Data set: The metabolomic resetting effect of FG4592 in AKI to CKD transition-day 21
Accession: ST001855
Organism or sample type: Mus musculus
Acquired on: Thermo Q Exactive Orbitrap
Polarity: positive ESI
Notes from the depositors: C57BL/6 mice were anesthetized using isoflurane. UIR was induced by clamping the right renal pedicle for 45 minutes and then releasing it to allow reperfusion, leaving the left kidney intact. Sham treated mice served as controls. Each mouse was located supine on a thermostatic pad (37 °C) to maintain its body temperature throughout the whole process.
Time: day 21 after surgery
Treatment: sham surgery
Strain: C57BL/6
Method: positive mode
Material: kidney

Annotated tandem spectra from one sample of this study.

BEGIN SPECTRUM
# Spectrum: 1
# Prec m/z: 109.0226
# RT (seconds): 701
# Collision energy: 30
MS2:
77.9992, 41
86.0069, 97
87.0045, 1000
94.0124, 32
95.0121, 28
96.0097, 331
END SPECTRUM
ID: Unknown.

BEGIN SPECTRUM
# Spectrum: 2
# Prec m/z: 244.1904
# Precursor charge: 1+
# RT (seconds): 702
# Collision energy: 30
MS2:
57.0707, 42 <C4H9+>
69.0705, 24
81.0704, 87 <C6H9+>
83.0861, 75 <C6H11+>
95.0860, 70 <C7H11+>
97.1016, 61 <C7H13+>
107.0857, 60 <C8H11+>
111.0808, 30
112.0509, 25
113.0349, 35
121.1015, 49 <C9H13+>
124.1122, 28
163.1481, 220 <C12H19+ loss of CH7NO3>
173.1325, 50 <C13H17+ loss of H9NO3>
180.1748, 352 <C12H22N+ loss of CH2O2 + H2O>
181.1588, 101 <C12H21O+ loss of CH5NO2>
181.1777, 24
190.1590, 25
198.1854, 100 <C12H24NO+ loss of CH2O2>
226.1802, 1000 <C13H24NO2+ loss of H2O>
227.1637, 32
227.1836, 97
END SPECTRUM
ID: Likely formula C13H25NO3 ([M+H]+, ion C13H26NO3+). Estimated probability 0.98.
Possible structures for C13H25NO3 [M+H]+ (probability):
- 13-amino-13-oxotridecanoic acid, NC(=O)CCCCCCCCCCCC(=O)O (in silico): 21%
- not listed: 79%

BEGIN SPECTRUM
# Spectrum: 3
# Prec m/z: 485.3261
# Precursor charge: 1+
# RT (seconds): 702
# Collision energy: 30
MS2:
69.0707, 32
81.0704, 474 <C6H9+>
95.0862, 35
99.0808, 1000 <C6H11O+>
107.0862, 35
109.1016, 79 <C8H13+>
125.0967, 47 <C8H13O+>
127.1118, 83 <C8H15O+>
135.1174, 42 <C10H15+>
143.1074, 39
155.0109, 39
159.1177, 38
175.1126, 51 <C12H15O+>
203.1438, 52 <C14H19O+>
245.1558, 20
247.1335, 36
283.2065, 32
297.2224, 38
313.2740, 127 <C19H37O3+>
END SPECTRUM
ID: Composition C30H45O5+; not identified further. Estimated probability 1.00.

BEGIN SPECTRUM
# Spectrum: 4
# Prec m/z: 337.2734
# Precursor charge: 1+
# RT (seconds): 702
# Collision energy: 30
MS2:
55.0550, 410 <C4H7+>
57.0343, 110 <C3H5O+>
57.0706, 131 <C4H9+>
67.0549, 542 <C5H7+>
69.0705, 814 <C5H9+>
71.0863, 92 <C5H11+>
81.0704, 1000 <C6H9+>
83.0861, 665 <C6H11+>
85.1020, 118 <C6H13+>
93.0705, 196 <C7H9+>
95.0860, 935 <C7H11+>
97.1015, 404 <C7H13+>
105.0699, 129 <C8H9+>
107.0858, 125 <C8H11+>
109.1015, 520 <C8H13+>
121.1012, 120 <C9H13+>
123.1169, 109 <C9H15+>
126.0220, 327
133.1018, 118 <C10H13+>
135.1169, 125 <C10H15+>
137.1325, 106 <C10H17+>
337.2738, 324 <C21H37O3+ precursor>
END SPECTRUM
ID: Composition C21H37O3+; not identified further. Estimated probability 1.00.

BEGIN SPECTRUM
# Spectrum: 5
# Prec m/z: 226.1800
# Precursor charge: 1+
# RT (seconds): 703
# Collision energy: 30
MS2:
57.0706, 86 <C4H9+>
67.0549, 101 <C5H7+>
69.0706, 97 <C5H9+>
81.0704, 305 <C6H9+>
83.0861, 325 <C6H11+>
93.0703, 105 <C7H9+>
95.0859, 275 <C7H11+>
97.0653, 78 <C6H9O+>
97.1016, 216 <C7H13+>
100.0761, 72 <C5H10NO+>
107.0859, 216 <C8H11+>
111.0808, 96 <C7H11O+>
114.0916, 91 <C6H12NO+>
121.1014, 198 <C9H13+>
124.1122, 103 <C8H14N+>
163.1481, 500 <C12H19+ loss of CH5NO2>
173.1325, 106 <C13H17+ loss of 2 H2O + NH3>
180.1748, 1000 <C12H22N+ loss of CH2O2>
181.1588, 196 <C12H21O+ loss of CH3NO>
181.1781, 73
198.1854, 166 <C12H24NO+ loss of CO>
226.1801, 920 <C13H24NO2+ precursor>
END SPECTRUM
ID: Composition C13H24NO2+; not identified further. Estimated probability 1.00.

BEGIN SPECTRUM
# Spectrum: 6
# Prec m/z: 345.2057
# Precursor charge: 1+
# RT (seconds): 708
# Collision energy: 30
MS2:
69.0705, 331 <C5H9+>
81.0705, 440 <C6H9+>
95.0860, 116 <C7H11+>
99.0808, 186 <C6H11O+>
109.1013, 196 <C8H13+>
119.0858, 178 <C9H11+>
131.0862, 131 <C10H11+>
133.1011, 206 <C10H13+>
145.1013, 264 <C11H13+>
157.1010, 178 <C12H13+>
159.1170, 209 <C12H15+>
160.0886, 128 <C11H12O+•>
161.0963, 110 <C11H13O+>
161.1328, 155 <C12H17+>
175.1119, 1000 <C12H15O+>
185.1326, 366 <C14H17+>
187.1480, 138 <C14H19+>
201.1276, 141 <C14H17O+>
203.1431, 525 <C14H19O+>
215.1434, 172 <C15H19O+>
229.1230, 126 <C15H17O2+>
231.1379, 112 <C15H19O2+>
END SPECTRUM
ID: Composition C21H29O4+; not identified further. Estimated probability 1.00.

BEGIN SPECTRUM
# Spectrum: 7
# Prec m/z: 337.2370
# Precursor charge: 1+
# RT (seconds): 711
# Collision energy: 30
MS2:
55.0551, 293 <C4H7+>
67.0550, 693 <C5H7+>
69.0705, 540 <C5H9+>
81.0704, 1000 <C6H9+>
83.0862, 408 <C6H11+>
87.0445, 292 <C4H7O2+>
93.0705, 295 <C7H9+>
95.0859, 792 <C7H11+>
97.1017, 324 <C7H13+>
105.0703, 230 <C8H9+>
107.0857, 342 <C8H11+>
109.1013, 321 <C8H13+>
119.0859, 268 <C9H11+>
121.1016, 275 <C9H13+>
123.1173, 212 <C9H15+>
126.0222, 426
133.1014, 273 <C10H13+>
135.1166, 208 <C10H15+>
157.1010, 248 <C12H13+>
283.2060, 290 <C20H27O+ loss of 3 H2O>
301.2172, 521 <C20H29O2+ loss of 2 H2O>
322.2295, 316
END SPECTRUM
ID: Composition C20H33O4+; not identified further. Estimated probability 1.00.

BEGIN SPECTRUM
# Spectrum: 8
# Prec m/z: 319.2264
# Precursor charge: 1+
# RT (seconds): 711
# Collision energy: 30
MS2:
60.0452, 474
67.0552, 246 <C5H7+>
81.0708, 282 <C6H9+>
87.0448, 405 <C4H7O2+>
95.0863, 253 <C7H11+>
105.0709, 219 <C8H9+>
107.0863, 132 <C8H11+>
115.0396, 359 <C5H7O3+>
119.0864, 218 <C9H11+>
121.1021, 227 <C9H13+>
126.0221, 974
131.0861, 346 <C10H11+>
145.1018, 268 <C11H13+>
157.1016, 213 <C12H13+>
171.1169, 381 <C13H15+>
185.0969, 289
199.1124, 283
241.1966, 263 <C18H25+ loss of C2H6O3>
275.2004, 480 <C18H27O2+ loss of C2H4O>
283.2064, 323 <C20H27O+ loss of 2 H2O>
301.2164, 1000 <C20H29O2+ loss of H2O>
319.2284, 238 <C20H31O3+ precursor>
END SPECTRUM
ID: Composition C20H31O3+; not identified further. Estimated probability 1.00.
